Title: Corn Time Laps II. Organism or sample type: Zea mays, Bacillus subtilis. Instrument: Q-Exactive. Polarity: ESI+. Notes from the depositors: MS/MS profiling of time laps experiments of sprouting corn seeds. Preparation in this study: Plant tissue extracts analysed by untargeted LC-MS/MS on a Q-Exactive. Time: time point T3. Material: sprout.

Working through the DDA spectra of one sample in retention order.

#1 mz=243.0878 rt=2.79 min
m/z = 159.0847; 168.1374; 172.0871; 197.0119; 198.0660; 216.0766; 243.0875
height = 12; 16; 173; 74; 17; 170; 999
ion = -; -; C10H10N3+ (C2HNO2 lost); -; C11H8N3O+ (CH3NO lost); C11H10N3O2+ (HCN lost); precursor
Assignment: C12H10N4O2, seen as [M+H]+; assigned to lumichrome, Cc1cc2nc3[nH]c(=O)[nH]c(=O)c3nc2cc1C. Estimated probability 0.91.
Chance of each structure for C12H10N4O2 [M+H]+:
  lumichrome, Cc1cc2nc3[nH]c(=O)[nH]c(=O)c3nc2cc1C: 0.91
  none of these: 0.09

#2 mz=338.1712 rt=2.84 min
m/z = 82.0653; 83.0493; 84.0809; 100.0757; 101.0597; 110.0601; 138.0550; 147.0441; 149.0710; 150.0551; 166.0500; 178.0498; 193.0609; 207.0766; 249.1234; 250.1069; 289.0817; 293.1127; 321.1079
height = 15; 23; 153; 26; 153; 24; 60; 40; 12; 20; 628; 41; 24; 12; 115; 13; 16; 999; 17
ion = -; -; C5H10N+; -; C5H9O2+; -; C7H8NO2+; -; -; -; C8H8NO3+ (C8H16N2O2 lost); C9H8NO3+ (C7H16N2O2 lost); -; -; C13H17N2O3+ (C3H7NO2 lost); -; -; C14H17N2O5+ (C2H7N lost); -
Assignment: The ion is C16H24N3O5+. Estimated probability 0.99.

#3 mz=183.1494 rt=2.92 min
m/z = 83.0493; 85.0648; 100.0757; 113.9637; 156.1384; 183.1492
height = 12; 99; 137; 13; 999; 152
ion = -; C5H9O+ (C5H10N2 lost); C5H10NO+ (C5H9N lost); -; C9H18NO+ (HCN lost); precursor
Assignment: Ion C10H19N2O+, likely [M+H]+ of C10H18N2O; structure open. Estimated probability 0.99.

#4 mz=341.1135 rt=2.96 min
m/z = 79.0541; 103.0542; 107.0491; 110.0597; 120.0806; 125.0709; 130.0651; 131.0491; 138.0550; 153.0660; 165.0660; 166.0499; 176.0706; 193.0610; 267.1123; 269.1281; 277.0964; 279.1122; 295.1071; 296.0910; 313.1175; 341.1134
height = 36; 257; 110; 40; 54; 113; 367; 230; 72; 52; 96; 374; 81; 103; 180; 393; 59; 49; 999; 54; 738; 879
ion = -; C8H7+; C7H7O+; C6H8NO+; C8H10N+; C6H9N2O+; C9H8N+; C9H7O+; C7H8NO2+; C7H9N2O2+ (C11H8O3 lost); C8H9N2O2+ (C10H8O3 lost); C8H8NO3+ (C10H9NO2 lost); C10H10NO2+ (C8H7NO3 lost); C9H9N2O3+ (C9H8O2 lost); C16H15N2O2+ (C2H2O3 lost); C16H17N2O2+ (C2O3 lost); C17H13N2O2+ (CH2O2 + H2O lost); C17H15N2O2+ (CH2O3 lost); C17H15N2O3+ (CH2O2 lost); C17H14NO4+ (CH3NO lost); C17H17N2O4+ (CO lost); precursor
Assignment: Ion formula probably C18H17N2O5+. Estimated probability 0.56.

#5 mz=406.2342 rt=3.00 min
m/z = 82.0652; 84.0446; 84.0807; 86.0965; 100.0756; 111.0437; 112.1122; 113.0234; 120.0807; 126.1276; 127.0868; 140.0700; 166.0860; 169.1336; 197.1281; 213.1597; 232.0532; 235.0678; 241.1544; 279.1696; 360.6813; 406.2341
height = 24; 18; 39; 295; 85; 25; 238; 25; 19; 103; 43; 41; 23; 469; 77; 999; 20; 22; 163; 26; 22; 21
ion = -; -; -; C5H12N+; C5H10NO+; -; C7H14N+; -; -; C8H16N+; C6H11N2O+; C7H10NO2+; -; C9H17N2O+; C10H17N2O2+; C11H21N2O2+ (C10H11NO3 lost); -; -; C12H21N2O3+ (C9H11NO2 lost); -; -; precursor
Assignment: Ion C21H32N3O5+, likely [M+H]+ of C21H31N3O5; structure open. Estimated probability 0.94.

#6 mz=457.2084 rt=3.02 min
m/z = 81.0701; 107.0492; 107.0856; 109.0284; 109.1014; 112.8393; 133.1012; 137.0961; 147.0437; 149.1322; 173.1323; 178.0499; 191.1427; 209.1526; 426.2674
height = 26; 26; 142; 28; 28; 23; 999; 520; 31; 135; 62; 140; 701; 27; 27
ion = -; -; C8H11+; -; -; -; C10H13+; C9H13O+; -; C11H17+; C13H17+; -; C13H19O+; -; -
Assignment: The ion is C22H33O10+. Estimated probability 0.98.

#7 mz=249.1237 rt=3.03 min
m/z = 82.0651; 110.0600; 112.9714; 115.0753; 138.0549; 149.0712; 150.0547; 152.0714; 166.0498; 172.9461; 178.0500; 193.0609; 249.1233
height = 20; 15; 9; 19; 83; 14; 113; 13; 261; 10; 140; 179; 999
ion = C5H8N+ (C8H9NO3 lost); C6H8NO+ (C7H9NO2 lost); -; C6H11O2+ (C7H6N2O lost); C7H8NO2+ (C6H9NO lost); C8H9N2O+ (C5H8O2 lost); C8H8NO2+ (C5H9NO lost); C8H10NO2+ (C5H7NO lost); C8H8NO3+ (C5H9N lost); -; C9H8NO3+ (C4H9N lost); C9H9N2O3+ (C4H8 lost); precursor
Assignment: Ion C13H17N2O3+, likely [M+H]+ of C13H16N2O3; structure open. Estimated probability 0.79.

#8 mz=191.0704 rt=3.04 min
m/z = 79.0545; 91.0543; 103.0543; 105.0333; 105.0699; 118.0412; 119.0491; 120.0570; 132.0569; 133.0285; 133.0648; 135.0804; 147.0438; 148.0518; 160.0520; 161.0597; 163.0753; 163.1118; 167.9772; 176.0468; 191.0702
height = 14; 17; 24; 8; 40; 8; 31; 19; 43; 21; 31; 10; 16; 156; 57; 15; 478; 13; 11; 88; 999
ion = C6H7+ (C5H4O3 lost); -; C8H7+ (C3H4O3 lost); -; C8H9+ (C3H2O3 lost); -; C8H7O+ (C3H4O2 lost); -; -; C8H5O2+ (C3H6O lost); C9H9O+ (C2H2O2 lost); C9H11O+ (C2O2 lost); C9H7O2+ coumaroyl acylium; C9H8O2+•; C10H8O2+•; C10H9O2+ (CH2O lost); C10H11O2+ (CO lost); -; -; C10H8O3+•; precursor
Assignment: [M+H-H2O]+, C11H12O4, COc1ccc(C=CC(=O)O)cc1OC, 3,4-Dimethoxycinnamic acid [level 2] Stereochemistry is not determined.

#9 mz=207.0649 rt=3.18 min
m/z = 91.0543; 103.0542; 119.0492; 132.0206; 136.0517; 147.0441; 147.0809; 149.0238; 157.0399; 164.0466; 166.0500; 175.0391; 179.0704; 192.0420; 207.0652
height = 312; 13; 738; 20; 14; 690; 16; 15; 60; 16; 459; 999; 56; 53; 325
ion = C7H7+ (C4H4O4 lost); -; C8H7O+ (C3H4O3 lost); -; -; C9H7O2+ (C2H4O2 lost); -; -; -; -; -; C10H7O3+ (CH4O lost); C10H11O3+ (CO lost); -; precursor
Assignment: The ion is C11H11O4+. Estimated probability 1.00.

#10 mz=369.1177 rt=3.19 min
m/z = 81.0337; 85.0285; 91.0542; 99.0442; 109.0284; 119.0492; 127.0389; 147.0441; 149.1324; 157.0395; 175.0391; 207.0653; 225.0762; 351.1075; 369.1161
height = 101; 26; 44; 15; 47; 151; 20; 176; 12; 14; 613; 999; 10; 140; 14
ion = C5H5O+; -; C7H7+; -; C6H5O2+; C8H7O+; -; C9H7O2+; -; -; C10H7O3+ (C7H14O6 lost); C11H11O4+ (C6H10O5 lost); -; C17H19O8+ (H2O lost); precursor
Assignment: The ion is C17H21O9+. Estimated probability 1.00.

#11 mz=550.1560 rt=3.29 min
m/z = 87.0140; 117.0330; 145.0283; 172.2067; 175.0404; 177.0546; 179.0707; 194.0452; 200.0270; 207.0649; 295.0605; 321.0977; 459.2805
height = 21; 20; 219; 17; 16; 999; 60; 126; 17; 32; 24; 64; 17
ion = -; -; C9H5O2+; -; -; C10H9O3+; C10H11O3+; C9H8NO4+; -; -; -; C16H17O7+; -
Assignment: Ion C25H28NO13+, likely [M+H]+ of C25H27NO13; structure open. Estimated probability 0.93.

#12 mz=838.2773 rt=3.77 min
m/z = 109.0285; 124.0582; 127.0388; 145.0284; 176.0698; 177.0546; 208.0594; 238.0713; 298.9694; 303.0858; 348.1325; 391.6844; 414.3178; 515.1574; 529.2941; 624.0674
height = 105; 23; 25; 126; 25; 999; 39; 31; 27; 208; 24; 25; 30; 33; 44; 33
ion = C6H5O2+; -; -; C9H5O2+; -; C10H9O3+; -; -; -; C16H15O6+; -; -; -; -; C34H41O5+; -
Assignment: [M+NH4]+ of C38H44O20: Smiglaside C (Not validated), COc1cc(C=CC(=O)OCC2OC(CO)(OC3OC(COC(C)=O)C(OC(C)=O)C(O)C3OC(C)=O)C(OC(=O)C=Cc3ccc(O)c(OC)c3)C2O)ccc1O, or an isomer much like it. Estimated probability 0.98.
Chance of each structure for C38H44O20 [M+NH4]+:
  Smiglaside C (Not validated), COc1cc(C=CC(=O)OCC2OC(CO)(OC3OC(COC(C)=O)C(OC(C)=O)C(O)C3OC(C)=O)C(OC(=O)C=Cc3ccc(O)c(OC)c3)C2O)ccc1O: 0.35
  COc1cc(C=CC(=O)OCC2OC(COC(C)=O)(OC3OC(COC(C)=O)C(O)C(O)C3O)C(OC(=O)C=Cc3ccc(O)c(OC)c3)C2OC(C)=O)ccc1O: 0.03
  none of these: 0.62

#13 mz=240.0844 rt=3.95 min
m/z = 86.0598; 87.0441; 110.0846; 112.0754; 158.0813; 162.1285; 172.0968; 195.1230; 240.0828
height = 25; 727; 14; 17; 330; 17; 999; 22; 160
ion = -; C4H7O2+ (C5H8NNaO3 lost); -; -; C7H12NO3+ (C2H3NaO2 lost); -; C8H14NO3+ (CHNaO2 lost); -; precursor
Assignment: Ion C9H15NNaO5+, likely [M+Na]+ of C9H15NO5; structure open. Class: Carboxylic acids and derivatives. This ion alone may not settle the call. Estimated probability 0.92.

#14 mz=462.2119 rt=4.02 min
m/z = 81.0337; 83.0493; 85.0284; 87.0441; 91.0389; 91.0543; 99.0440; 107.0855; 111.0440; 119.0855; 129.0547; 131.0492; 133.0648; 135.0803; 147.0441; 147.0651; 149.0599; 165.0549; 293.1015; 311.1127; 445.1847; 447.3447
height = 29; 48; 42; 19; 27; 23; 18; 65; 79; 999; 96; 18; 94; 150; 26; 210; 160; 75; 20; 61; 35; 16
ion = -; C5H7O+; C4H5O2+; -; -; -; -; C8H11+; C6H7O2+; C9H11+; C6H9O3+; -; C9H9O+; C9H11O+; -; C6H11O4+; C9H9O2+; C9H9O3+; -; C15H19O7+ (C9H13NO lost); -; -
Assignment: Ion C24H32NO8+, likely [M+NH4]+ of C24H28O8; structure open. Estimated probability 0.98.

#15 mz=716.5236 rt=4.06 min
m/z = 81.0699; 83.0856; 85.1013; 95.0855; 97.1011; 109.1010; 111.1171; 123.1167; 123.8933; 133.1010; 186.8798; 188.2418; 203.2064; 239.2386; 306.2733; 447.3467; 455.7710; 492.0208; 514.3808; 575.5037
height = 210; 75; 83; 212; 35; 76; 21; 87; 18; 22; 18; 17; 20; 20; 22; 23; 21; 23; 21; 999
ion = C6H9+; C6H11+; C6H13+; C7H11+; -; C8H13+; -; C9H15+; -; -; -; -; -; -; -; -; -; -; -; C37H67O4+ (C2H8NO4P lost)
Assignment: Lipid: PE 34:2 (C39H74NO8P, [M+H]+).

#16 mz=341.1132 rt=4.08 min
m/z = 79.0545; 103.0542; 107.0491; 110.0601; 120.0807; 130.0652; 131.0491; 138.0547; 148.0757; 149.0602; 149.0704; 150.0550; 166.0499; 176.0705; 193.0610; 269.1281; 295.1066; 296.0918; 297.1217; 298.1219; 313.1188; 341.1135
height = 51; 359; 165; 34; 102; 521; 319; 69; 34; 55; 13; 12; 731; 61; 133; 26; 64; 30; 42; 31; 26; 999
ion = C6H7+; C8H7+; C7H7O+; C6H8NO+; C8H10N+; C9H8N+; C9H7O+; C7H8NO2+; C9H10NO+ (C9H7NO4 lost); C9H9O2+ (C9H8N2O3 lost); -; -; C8H8NO3+ (C10H9NO2 lost); C10H10NO2+ (C8H7NO3 lost); C9H9N2O3+ (C9H8O2 lost); -; C17H15N2O3+ (CH2O2 lost); C17H14NO4+ (CH3NO lost); -; -; -; precursor
Assignment: Ion formula probably C18H17N2O5+. Estimated probability 0.66.

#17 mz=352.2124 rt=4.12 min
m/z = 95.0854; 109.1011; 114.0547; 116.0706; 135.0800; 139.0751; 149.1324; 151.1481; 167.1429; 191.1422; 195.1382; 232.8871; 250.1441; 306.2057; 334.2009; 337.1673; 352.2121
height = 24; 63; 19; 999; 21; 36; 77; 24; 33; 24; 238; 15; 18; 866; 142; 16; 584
ion = -; C8H13+; -; C5H10NO2+; -; -; C11H17+; -; -; -; C12H19O2+ (C7H11NO3 lost); -; -; C18H28NO3+ (CH2O2 lost); C19H28NO4+ (H2O lost); -; precursor
Assignment: Ion C19H30NO5+, likely [M+H]+ of C19H29NO5; structure open. Estimated probability 0.94.

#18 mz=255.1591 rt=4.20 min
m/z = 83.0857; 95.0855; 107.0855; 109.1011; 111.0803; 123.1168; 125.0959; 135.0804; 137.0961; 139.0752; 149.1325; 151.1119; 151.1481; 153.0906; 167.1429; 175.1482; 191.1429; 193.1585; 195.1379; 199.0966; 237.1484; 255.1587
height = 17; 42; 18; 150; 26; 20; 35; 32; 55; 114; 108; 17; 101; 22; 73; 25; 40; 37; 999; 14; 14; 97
ion = -; C7H11+ (C7H12O4 lost); -; C8H13+ (C6H10O4 lost); -; -; -; -; C9H13O+ (C5H10O3 lost); C8H11O2+ (C6H12O2 lost); C11H17+ (C3H6O4 lost); -; C11H19+ (C3H4O4 lost); -; C11H19O+ (C3H4O3 lost); -; C13H19O+ (CH2O2 + H2O lost); -; C12H19O2+ (C2H4O2 lost); -; -; precursor
Assignment: The ion is C14H23O4+. Estimated probability 0.99.

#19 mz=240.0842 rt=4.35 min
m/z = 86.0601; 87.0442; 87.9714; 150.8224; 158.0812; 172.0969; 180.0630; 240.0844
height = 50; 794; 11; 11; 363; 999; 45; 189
ion = C4H8NO+ (C5H7NaO4 lost); C4H7O2+ (C5H8NNaO3 lost); -; -; C7H12NO3+ (C2H3NaO2 lost); C8H14NO3+ (CHNaO2 lost); C7H11NNaO3+ (C2H4O2 lost); precursor
Assignment: Ion C9H15NNaO5+, likely [M+Na]+ of C9H15NO5; structure open. This ion alone may not settle the call. Estimated probability 0.92.

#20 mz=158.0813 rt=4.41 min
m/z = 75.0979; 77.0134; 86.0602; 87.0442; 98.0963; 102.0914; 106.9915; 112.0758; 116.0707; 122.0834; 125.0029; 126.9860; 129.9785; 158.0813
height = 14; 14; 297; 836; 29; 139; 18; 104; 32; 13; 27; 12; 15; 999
ion = -; -; C4H8NO+ (C3H4O2 lost); C4H7O2+ (C3H5NO lost); -; C5H12NO+ (C2O2 lost); -; C6H10NO+ (CH2O2 lost); -; -; -; -; -; precursor
Assignment: Ion formula probably C7H12NO3+. Estimated probability 0.76.

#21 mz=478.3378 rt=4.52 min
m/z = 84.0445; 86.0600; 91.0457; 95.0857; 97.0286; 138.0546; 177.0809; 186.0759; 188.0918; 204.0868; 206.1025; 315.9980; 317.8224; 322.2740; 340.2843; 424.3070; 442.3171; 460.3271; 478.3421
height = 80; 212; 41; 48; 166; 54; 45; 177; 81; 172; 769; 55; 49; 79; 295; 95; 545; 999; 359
ion = C4H6NO+; C4H8NO+; -; C7H11+; C5H5O2+; C7H8NO2+; -; C8H12NO4+; C8H14NO4+; C8H14NO5+; C8H16NO5+; -; -; -; C20H38NO3+ (C4H10O5 lost); C24H42NO5+ (3 H2O lost); C24H44NO6+ (2 H2O lost); C24H46NO7+ (H2O lost); precursor
Assignment: Ion C24H48NO8+, likely [M+H]+ of C24H47NO8; structure open. Estimated probability 0.94.

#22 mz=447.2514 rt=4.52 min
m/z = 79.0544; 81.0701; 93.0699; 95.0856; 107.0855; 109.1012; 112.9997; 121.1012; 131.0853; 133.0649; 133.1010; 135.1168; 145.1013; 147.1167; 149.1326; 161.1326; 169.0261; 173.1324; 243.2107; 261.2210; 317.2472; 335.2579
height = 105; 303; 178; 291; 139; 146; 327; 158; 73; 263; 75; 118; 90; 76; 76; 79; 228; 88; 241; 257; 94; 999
ion = C6H7+; C6H9+; C7H9+; C7H11+; C8H11+; C8H13+; CH6O4P+; C9H13+; C10H11+; C9H9O+; C10H13+; C10H15+; C11H13+; C11H15+; C11H17+; C12H17+; C4H10O5P+; C13H17+; C18H27+; C18H29O+ (C4H11O6P lost); C21H33O2+ (CH7O5P lost); C21H35O3+ (CH5O4P lost)
Assignment: Ion C22H40O7P+, likely [M+H]+ of C22H39O7P; structure open. Estimated probability 0.97.
Chance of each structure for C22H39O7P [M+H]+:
  CCC=CCC=CCC=CCCCCCCCC(=O)OCC(O)COP(=O)(O)OC (in silico): 0.11
  CCC=CCC=CCC=CCCCCCCCC(=O)OC(CO)COP(=O)(O)OC (in silico): 0.04
  none of these: 0.85

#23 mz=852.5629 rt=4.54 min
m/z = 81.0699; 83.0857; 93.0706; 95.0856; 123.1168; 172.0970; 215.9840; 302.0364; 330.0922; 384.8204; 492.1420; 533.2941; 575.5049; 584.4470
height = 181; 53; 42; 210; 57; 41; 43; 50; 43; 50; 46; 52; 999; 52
ion = C6H9+; C6H11+; C7H9+; C7H11+; C9H15+; C8H14NO3+; -; -; -; -; -; -; C37H67O4+; -
Assignment: Lipid: PI 34:2 (C43H79O13P, [M+NH4]+). Sum composition; the individual chains are not resolved.

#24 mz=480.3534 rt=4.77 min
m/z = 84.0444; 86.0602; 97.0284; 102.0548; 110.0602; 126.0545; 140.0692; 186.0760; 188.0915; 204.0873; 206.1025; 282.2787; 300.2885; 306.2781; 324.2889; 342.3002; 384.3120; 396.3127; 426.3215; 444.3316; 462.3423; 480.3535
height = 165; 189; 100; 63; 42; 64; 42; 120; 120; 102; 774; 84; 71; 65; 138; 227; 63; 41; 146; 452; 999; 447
ion = C4H6NO+; C4H8NO+; C5H5O2+; C4H8NO2+; C6H8NO+; C6H8NO2+; -; C8H12NO4+; C8H14NO4+; C8H14NO5+; C8H16NO5+; C18H36NO+ (C6H14O7 lost); C18H38NO2+ (C6H12O6 lost); -; -; C20H40NO3+ (C4H10O5 lost); C22H42NO4+ (C2H8O4 lost); C23H42NO4+ (CH8O4 lost); C24H44NO5+ (3 H2O lost); C24H46NO6+ (2 H2O lost); C24H48NO7+ (H2O lost); precursor
Assignment: Ion C24H50NO8+, likely [M+H]+ of C24H49NO8; structure open. Estimated probability 0.98.

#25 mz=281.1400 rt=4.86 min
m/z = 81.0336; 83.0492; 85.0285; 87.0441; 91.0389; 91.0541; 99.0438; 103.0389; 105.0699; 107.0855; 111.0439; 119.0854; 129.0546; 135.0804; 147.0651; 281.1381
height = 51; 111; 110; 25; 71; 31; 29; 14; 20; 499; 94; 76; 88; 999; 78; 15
ion = C5H5O+; C5H7O+ (C10H14O4 lost); C4H5O2+ (C11H16O3 lost); -; C3H7O3+ (C12H14O2 lost); -; -; -; -; C8H11+ (C7H10O5 lost); C6H7O2+ (C9H14O3 lost); C9H11+ (C6H10O5 lost); C6H9O3+ (C9H12O2 lost); C9H11O+ (C6H10O4 lost); C6H11O4+ (C9H10O lost); precursor
Assignment: The ion is C15H21O5+. Estimated probability 0.99.
Chance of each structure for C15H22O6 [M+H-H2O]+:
  Cc1ccc(C2OC(CO)C(O)C(C(O)CO)O2)cc1C: 0.09
  Cc1ccc(C2OCC(O)C(C(O)C(O)CO)O2)c(C)c1: 0.05
  none of these: 0.86
